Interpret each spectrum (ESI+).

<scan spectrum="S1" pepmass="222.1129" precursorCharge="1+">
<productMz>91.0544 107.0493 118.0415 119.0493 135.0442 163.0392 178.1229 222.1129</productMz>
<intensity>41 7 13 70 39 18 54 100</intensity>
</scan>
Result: The ion is C12H16NO3+. Observed at 312 s.
Peak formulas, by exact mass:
222.1129 C12H16NO3+ (precursor)
178.1229 C11H16NO+ (CO2 lost)
163.0392 C9H7O3+ (C3H9N lost)
135.0442 C8H7O2+ (C4H9NO lost)
119.0493 C8H7O+ (C4H9NO2 lost)
118.0415 C8H6O+•
107.0493 C7H7O+ (C5H9NO2 lost)
91.0544 C7H7+ (C5H9NO3 lost)

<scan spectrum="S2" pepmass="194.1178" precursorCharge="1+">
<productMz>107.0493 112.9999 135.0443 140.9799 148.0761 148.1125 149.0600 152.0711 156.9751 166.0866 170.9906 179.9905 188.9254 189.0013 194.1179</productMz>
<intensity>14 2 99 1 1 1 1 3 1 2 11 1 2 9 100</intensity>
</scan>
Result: The ion is C11H16NO2+. Observed at 324 s.
Peak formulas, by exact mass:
194.1179 C11H16NO2+ (precursor)
135.0443 C8H7O2+ (C3H9N lost)
107.0493 C7H7O+ (C4H9NO lost)

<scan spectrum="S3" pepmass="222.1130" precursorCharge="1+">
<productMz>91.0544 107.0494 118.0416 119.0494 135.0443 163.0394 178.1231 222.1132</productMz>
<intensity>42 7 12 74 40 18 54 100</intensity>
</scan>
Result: The ion is C12H16NO3+. Observed at 332 s.
Peak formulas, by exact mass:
222.1132 C12H16NO3+ (precursor)
178.1231 C11H16NO+ (CO2 lost)
163.0394 C9H7O3+ (C3H9N lost)
135.0443 C8H7O2+ (C4H9NO lost)
119.0494 C8H7O+ (C4H9NO2 lost)
118.0416 C8H6O+•
107.0494 C7H7O+ (C5H9NO2 lost)
91.0544 C7H7+ (C5H9NO3 lost)

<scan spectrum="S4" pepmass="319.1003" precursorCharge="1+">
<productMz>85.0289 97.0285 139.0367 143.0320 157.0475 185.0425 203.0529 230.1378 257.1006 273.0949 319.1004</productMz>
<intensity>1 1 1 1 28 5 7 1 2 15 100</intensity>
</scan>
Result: Likely formula C11H20O9 ([M+Na]+, ion C11H20NaO9+). Observed at 317 s.
Peak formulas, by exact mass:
319.1004 C11H20NaO9+ (precursor)
273.0949 C10H18NaO7+ (CH2O2 lost)
257.1006 C10H18NaO6+ (CH2O3 lost)
203.0529 C6H12NaO6+ (C5H8O3 lost)
185.0425 C6H10NaO5+ (C5H10O4 lost)
157.0475 C5H10NaO4+ (C6H10O5 lost)
85.0289 C4H5O2+

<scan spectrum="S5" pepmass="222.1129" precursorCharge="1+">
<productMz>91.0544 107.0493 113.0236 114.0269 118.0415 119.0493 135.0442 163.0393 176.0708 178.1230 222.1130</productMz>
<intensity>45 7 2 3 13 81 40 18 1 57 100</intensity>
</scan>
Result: The ion is C12H16NO3+. Observed at 321 s.
Peak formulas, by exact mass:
222.1130 C12H16NO3+ (precursor)
178.1230 C11H16NO+ (CO2 lost)
163.0393 C9H7O3+ (C3H9N lost)
135.0442 C8H7O2+ (C4H9NO lost)
119.0493 C8H7O+ (C4H9NO2 lost)
118.0415 C8H6O+•
107.0493 C7H7O+ (C5H9NO2 lost)
91.0544 C7H7+ (C5H9NO3 lost)

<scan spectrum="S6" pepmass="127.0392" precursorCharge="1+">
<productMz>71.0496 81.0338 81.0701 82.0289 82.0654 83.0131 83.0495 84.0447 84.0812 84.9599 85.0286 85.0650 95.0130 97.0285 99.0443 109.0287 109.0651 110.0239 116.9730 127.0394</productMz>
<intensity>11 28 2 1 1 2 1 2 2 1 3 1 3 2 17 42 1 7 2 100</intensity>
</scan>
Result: The ion is C6H7O3+. Observed at 331 s.
Peak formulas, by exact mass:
127.0394 C6H7O3+ (precursor)
109.0287 C6H5O2+ (H2O lost)
99.0443 C5H7O2+ (CO lost)
97.0285 C5H5O2+ (CH2O lost)
95.0130 C5H3O2+ (CH4O lost)
85.0286 C4H5O2+ (C2H2O lost)
83.0131 C4H3O2+ (C2H4O lost)
81.0338 C5H5O+ (CH2O2 lost)
71.0496 C4H7O+ (C2O2 lost)

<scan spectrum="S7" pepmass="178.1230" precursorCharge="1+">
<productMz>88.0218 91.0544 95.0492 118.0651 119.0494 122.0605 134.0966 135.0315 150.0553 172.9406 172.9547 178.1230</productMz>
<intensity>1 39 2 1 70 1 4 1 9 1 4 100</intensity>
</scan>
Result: The ion is C11H16NO+. Observed at 326 s.
Peak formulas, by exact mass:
178.1230 C11H16NO+ (precursor)
134.0966 C9H12N+ (C2H4O lost)
119.0494 C8H7O+ (C3H9N lost)
91.0544 C7H7+ (C4H9NO lost)
Possible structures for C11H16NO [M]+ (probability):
[(E)-2-(4-hydroxyphenyl)ethenyl]-trimethylazanium, C[N+](C)(C)C=Cc1ccc(O)cc1: 0.12
trimethyl(phenacyl)azanium, C[N+](C)(C)CC(=O)c1ccccc1: 0.10
trimethyl-(4-methylbenzoyl)azanium, Cc1ccc(C(=O)[N+](C)(C)C)cc1: 0.06
(2-formylphenyl)methyl-trimethylazanium, C[N+](C)(C)Cc1ccccc1C=O: 0.05
something else: 0.67

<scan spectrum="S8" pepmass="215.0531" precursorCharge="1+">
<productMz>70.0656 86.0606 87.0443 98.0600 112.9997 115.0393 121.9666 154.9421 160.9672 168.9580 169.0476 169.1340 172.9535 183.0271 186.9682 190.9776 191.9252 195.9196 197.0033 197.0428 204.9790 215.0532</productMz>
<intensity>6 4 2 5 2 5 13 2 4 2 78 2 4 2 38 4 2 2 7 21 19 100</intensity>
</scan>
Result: Likely formula C7H12O6 ([M+Na]+, ion C7H12NaO6+). Observed at 328 s.
Peak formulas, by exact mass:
215.0532 C7H12NaO6+ (precursor)
197.0428 C7H10NaO5+ (H2O lost)
169.0476 C6H10NaO4+ (CH2O2 lost)
115.0393 C5H7O3+ (C2H5NaO3 lost)

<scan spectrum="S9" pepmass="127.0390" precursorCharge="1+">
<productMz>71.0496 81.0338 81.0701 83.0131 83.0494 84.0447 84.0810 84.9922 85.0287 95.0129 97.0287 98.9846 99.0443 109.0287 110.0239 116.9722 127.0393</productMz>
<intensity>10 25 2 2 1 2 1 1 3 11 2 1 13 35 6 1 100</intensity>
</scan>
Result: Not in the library, but it fragments like a known compound (Cc1cc(O)c(C)o1) offset by +13.9793 = +O -H2. (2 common, 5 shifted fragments) So [M+H]+ of C6H6O3. The scaffold is a hypothesis. Observed at 322 s.
Peak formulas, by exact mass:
127.0393 C6H7O3+ (precursor)
109.0287 C6H5O2+ (H2O lost)
99.0443 C5H7O2+ (CO lost)
85.0287 C4H5O2+ (C2H2O lost)
84.9922 C3HO3+ (C3H6 lost)
83.0131 C4H3O2+ (C2H4O lost)
81.0338 C5H5O+ (CH2O2 lost)
71.0496 C4H7O+ (C2O2 lost)

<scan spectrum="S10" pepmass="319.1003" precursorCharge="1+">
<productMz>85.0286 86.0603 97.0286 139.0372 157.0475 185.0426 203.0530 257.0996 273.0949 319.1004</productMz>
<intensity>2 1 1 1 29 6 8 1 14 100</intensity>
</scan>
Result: Likely formula C11H20O9 ([M+Na]+, ion C11H20NaO9+). Observed at 334 s.
Peak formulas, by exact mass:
319.1004 C11H20NaO9+ (precursor)
273.0949 C10H18NaO7+ (CH2O2 lost)
257.0996 C10H18NaO6+ (CH2O3 lost)
203.0530 C6H12NaO6+ (C5H8O3 lost)
185.0426 C6H10NaO5+ (C5H10O4 lost)
157.0475 C5H10NaO4+ (C6H10O5 lost)
139.0372 C5H8NaO3+ (C6H12O6 lost)
85.0286 C4H5O2+

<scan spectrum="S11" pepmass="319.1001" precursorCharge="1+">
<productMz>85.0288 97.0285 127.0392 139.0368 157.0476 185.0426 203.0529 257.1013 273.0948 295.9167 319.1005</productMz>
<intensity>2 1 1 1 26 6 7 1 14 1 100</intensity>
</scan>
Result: Likely formula C11H20O9 ([M+Na]+, ion C11H20NaO9+). Observed at 326 s.
Peak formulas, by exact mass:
319.1005 C11H20NaO9+ (precursor)
273.0948 C10H18NaO7+ (CH2O2 lost)
203.0529 C6H12NaO6+ (C5H8O3 lost)
185.0426 C6H10NaO5+ (C5H10O4 lost)
157.0476 C5H10NaO4+ (C6H10O5 lost)
97.0285 C5H5O2+
85.0288 C4H5O2+

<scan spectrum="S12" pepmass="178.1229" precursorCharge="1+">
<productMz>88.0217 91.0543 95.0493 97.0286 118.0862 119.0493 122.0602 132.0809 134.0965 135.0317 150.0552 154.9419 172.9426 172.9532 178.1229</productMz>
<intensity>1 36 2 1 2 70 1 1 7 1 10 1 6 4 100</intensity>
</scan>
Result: The ion is C11H16NO+. Observed at 308 s.
Peak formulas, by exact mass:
178.1229 C11H16NO+ (precursor)
134.0965 C9H12N+ (C2H4O lost)
119.0493 C8H7O+ (C3H9N lost)
91.0543 C7H7+ (C4H9NO lost)
Possible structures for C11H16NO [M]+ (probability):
[(E)-2-(4-hydroxyphenyl)ethenyl]-trimethylazanium, C[N+](C)(C)C=Cc1ccc(O)cc1: 0.12
trimethyl(phenacyl)azanium, C[N+](C)(C)CC(=O)c1ccccc1: 0.10
trimethyl-(4-methylbenzoyl)azanium, Cc1ccc(C(=O)[N+](C)(C)C)cc1: 0.06
(2-formylphenyl)methyl-trimethylazanium, C[N+](C)(C)Cc1ccccc1C=O: 0.05
something else: 0.67

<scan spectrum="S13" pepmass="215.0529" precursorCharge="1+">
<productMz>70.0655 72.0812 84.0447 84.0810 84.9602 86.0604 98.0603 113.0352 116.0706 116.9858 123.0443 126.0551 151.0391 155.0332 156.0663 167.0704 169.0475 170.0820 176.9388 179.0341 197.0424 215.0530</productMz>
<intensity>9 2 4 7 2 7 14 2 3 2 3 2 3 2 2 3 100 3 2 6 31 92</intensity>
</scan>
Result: Likely formula C7H12O6 ([M+Na]+, ion C7H12NaO6+). Observed at 310 s.
Peak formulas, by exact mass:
215.0530 C7H12NaO6+ (precursor)
197.0424 C7H10NaO5+ (H2O lost)
169.0475 C6H10NaO4+ (CH2O2 lost)

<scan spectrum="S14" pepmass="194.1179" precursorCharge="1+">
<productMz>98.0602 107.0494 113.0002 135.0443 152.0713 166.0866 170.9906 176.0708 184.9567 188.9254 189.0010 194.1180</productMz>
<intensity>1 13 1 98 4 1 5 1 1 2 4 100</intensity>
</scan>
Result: The ion is C11H16NO2+. Observed at 332 s.
Peak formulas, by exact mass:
194.1180 C11H16NO2+ (precursor)
135.0443 C8H7O2+ (C3H9N lost)
107.0494 C7H7O+ (C4H9NO lost)

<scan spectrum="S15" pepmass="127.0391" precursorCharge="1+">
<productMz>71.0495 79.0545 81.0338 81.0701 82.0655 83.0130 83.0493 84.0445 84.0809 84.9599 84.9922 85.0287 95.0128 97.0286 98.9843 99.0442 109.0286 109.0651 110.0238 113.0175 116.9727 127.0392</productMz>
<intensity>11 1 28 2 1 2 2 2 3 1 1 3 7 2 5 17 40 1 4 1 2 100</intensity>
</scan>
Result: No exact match. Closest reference: 3,4-dihydroxyphenylglycol, OCC(O)c1ccc(O)c(O)c1 ([M+H-H2O]+ 153.0546), shifted by -26.0157 (-C2H2). (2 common, 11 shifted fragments) That gives C6H7O3+. The link is tentative. Observed at 312 s.
Peak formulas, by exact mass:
127.0392 C6H7O3+ (precursor)
109.0286 C6H5O2+ (H2O lost)
99.0442 C5H7O2+ (CO lost)
97.0286 C5H5O2+ (CH2O lost)
85.0287 C4H5O2+ (C2H2O lost)
83.0493 C5H7O+ (CO2 lost)
83.0130 C4H3O2+ (C2H4O lost)
81.0338 C5H5O+ (CH2O2 lost)
71.0495 C4H7O+ (C2O2 lost)

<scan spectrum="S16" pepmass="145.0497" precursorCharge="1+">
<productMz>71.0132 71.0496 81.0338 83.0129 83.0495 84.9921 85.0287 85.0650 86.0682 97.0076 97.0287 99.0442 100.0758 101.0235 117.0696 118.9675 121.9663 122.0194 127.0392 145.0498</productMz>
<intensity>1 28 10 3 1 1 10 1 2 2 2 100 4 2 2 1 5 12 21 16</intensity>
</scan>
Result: The ion is C6H9O4+. Observed at 320 s.
Peak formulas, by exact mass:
145.0498 C6H9O4+ (precursor)
127.0392 C6H7O3+ (H2O lost)
99.0442 C5H7O2+ (CH2O2 lost)
85.0287 C4H5O2+ (C2H4O2 lost)
81.0338 C5H5O+ (CH2O2 + H2O lost)
71.0496 C4H7O+ (C2H2O3 lost)

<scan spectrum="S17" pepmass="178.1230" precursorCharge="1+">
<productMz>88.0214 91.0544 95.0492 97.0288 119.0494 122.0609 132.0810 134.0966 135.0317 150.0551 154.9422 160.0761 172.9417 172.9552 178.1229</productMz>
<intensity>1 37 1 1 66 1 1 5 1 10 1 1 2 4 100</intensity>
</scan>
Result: The ion is C11H16NO+. Observed at 317 s.
Peak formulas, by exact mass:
178.1229 C11H16NO+ (precursor)
134.0966 C9H12N+ (C2H4O lost)
119.0494 C8H7O+ (C3H9N lost)
91.0544 C7H7+ (C4H9NO lost)
Possible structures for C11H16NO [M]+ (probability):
[(E)-2-(4-hydroxyphenyl)ethenyl]-trimethylazanium, C[N+](C)(C)C=Cc1ccc(O)cc1: 0.12
trimethyl(phenacyl)azanium, C[N+](C)(C)CC(=O)c1ccccc1: 0.10
trimethyl-(4-methylbenzoyl)azanium, Cc1ccc(C(=O)[N+](C)(C)C)cc1: 0.06
(2-formylphenyl)methyl-trimethylazanium, C[N+](C)(C)Cc1ccccc1C=O: 0.05
something else: 0.67

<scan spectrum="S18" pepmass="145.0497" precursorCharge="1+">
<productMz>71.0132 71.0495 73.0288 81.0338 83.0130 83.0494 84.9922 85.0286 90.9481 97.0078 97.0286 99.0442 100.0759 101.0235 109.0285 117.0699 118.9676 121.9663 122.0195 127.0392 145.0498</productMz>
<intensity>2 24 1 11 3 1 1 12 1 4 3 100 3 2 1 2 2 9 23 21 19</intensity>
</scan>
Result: The ion is C6H9O4+. Observed at 312 s.
Peak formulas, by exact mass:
145.0498 C6H9O4+ (precursor)
127.0392 C6H7O3+ (H2O lost)
99.0442 C5H7O2+ (CH2O2 lost)
85.0286 C4H5O2+ (C2H4O2 lost)
81.0338 C5H5O+ (CH2O2 + H2O lost)
71.0495 C4H7O+ (C2H2O3 lost)

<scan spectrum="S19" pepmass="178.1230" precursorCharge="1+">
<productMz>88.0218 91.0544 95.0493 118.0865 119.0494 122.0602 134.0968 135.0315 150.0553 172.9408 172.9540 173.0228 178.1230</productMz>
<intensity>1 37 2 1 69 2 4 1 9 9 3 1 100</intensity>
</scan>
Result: The ion is C11H16NO+. Observed at 336 s.
Peak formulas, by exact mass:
178.1230 C11H16NO+ (precursor)
134.0968 C9H12N+ (C2H4O lost)
119.0494 C8H7O+ (C3H9N lost)
91.0544 C7H7+ (C4H9NO lost)
Possible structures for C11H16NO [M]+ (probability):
[(E)-2-(4-hydroxyphenyl)ethenyl]-trimethylazanium, C[N+](C)(C)C=Cc1ccc(O)cc1: 0.12
trimethyl(phenacyl)azanium, C[N+](C)(C)CC(=O)c1ccccc1: 0.10
trimethyl-(4-methylbenzoyl)azanium, Cc1ccc(C(=O)[N+](C)(C)C)cc1: 0.06
(2-formylphenyl)methyl-trimethylazanium, C[N+](C)(C)Cc1ccccc1C=O: 0.05
something else: 0.67

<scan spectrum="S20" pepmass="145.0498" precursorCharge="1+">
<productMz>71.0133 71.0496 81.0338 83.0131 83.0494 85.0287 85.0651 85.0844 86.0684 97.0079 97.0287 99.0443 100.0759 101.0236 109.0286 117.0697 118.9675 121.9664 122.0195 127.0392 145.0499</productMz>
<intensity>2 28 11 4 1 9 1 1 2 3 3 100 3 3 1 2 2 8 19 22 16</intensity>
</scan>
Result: The ion is C6H9O4+. Observed at 330 s.
Peak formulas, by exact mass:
145.0499 C6H9O4+ (precursor)
127.0392 C6H7O3+ (H2O lost)
99.0443 C5H7O2+ (CH2O2 lost)
85.0287 C4H5O2+ (C2H4O2 lost)
81.0338 C5H5O+ (CH2O2 + H2O lost)
71.0496 C4H7O+ (C2H2O3 lost)

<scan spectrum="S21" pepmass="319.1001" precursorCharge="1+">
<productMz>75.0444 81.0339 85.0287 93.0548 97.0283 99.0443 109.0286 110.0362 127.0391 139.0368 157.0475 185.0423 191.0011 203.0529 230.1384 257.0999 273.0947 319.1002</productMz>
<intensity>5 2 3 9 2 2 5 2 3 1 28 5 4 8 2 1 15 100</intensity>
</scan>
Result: Likely formula C11H20O9 ([M+Na]+, ion C11H20NaO9+). Observed at 308 s.
Peak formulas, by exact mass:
319.1002 C11H20NaO9+ (precursor)
273.0947 C10H18NaO7+ (CH2O2 lost)
257.0999 C10H18NaO6+ (CH2O3 lost)
203.0529 C6H12NaO6+ (C5H8O3 lost)
185.0423 C6H10NaO5+ (C5H10O4 lost)
157.0475 C5H10NaO4+ (C6H10O5 lost)
127.0391 C6H7O3+ (C5H13NaO6 lost)
109.0286 C6H5O2+
99.0443 C5H7O2+
97.0283 C5H5O2+
93.0548 C3H9O3+
85.0287 C4H5O2+
81.0339 C5H5O+
75.0444 C3H7O2+

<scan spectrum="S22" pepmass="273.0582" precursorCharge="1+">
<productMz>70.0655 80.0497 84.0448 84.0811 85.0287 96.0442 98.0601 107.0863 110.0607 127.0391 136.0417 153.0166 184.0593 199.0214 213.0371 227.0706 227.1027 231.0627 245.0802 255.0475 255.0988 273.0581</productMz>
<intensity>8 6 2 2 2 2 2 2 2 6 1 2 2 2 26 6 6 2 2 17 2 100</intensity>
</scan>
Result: Level 4: C7H8N6O6 | [M+H]+. Observed at 308 s.
Peak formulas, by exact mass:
273.0581 C7H9N6O6+ (precursor)
255.0475 C7H7N6O5+ (H2O lost)
84.0448 C4H6NO+ (C3H3N5O5 lost)
70.0655 C4H8N+

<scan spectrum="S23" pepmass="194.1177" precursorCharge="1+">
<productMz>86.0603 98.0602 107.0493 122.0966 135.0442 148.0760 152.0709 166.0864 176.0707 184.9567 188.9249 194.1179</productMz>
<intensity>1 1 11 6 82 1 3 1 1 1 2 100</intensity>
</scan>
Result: The ion is C11H16NO2+. Observed at 302 s.
Peak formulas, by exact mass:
194.1179 C11H16NO2+ (precursor)
135.0442 C8H7O2+ (C3H9N lost)
122.0966 C8H12N+ (C3H4O2 lost)
107.0493 C7H7O+ (C4H9NO lost)

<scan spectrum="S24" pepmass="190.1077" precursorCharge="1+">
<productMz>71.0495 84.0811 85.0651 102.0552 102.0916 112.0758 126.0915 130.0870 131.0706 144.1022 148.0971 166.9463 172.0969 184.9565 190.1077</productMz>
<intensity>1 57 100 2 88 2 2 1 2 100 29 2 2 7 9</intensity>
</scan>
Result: The ion is C8H16NO4+. Observed at 328 s.
Peak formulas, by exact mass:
190.1077 C8H16NO4+ (precursor)
148.0971 C6H14NO3+ (C2H2O lost)
144.1022 C7H14NO2+ (CH2O2 lost)
102.0916 C5H12NO+ (C3H4O3 lost)
85.0651 C5H9O+ (C3H7NO3 lost)
84.0811 C5H10N+ (C3H6O4 lost)

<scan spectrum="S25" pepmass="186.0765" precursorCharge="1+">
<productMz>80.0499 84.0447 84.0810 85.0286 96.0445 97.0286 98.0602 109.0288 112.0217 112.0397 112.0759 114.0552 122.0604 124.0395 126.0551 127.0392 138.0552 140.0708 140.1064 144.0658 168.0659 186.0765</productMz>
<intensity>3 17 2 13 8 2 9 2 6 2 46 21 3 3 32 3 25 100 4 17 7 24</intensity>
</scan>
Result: The ion is C8H12NO4+. Observed at 335 s.
Peak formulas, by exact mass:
186.0765 C8H12NO4+ (precursor)
168.0659 C8H10NO3+ (H2O lost)
144.0658 C6H10NO3+ (C2H2O lost)
140.0708 C7H10NO2+ (CH2O2 lost)
138.0552 C7H8NO2+ (CH4O2 lost)
126.0551 C6H8NO2+ (C2H4O2 lost)
114.0552 C5H8NO2+ (C3H4O2 lost)
112.0759 C6H10NO+ (C2H2O3 lost)
98.0602 C5H8NO+ (C3H4O3 lost)
96.0445 C5H6NO+ (C3H6O3 lost)
85.0286 C4H5O2+ (C4H7NO2 lost)
84.0447 C4H6NO+ (C4H6O3 lost)

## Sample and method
Study organism: Solanum lycopersicum
MS platform: Q Exactive
This injection: material: soil; method: Scherzo column, positive ESI, Q Exactive; extract: methanol-water (1:1)
Dataset: Tomato Endophyte Positive Mode
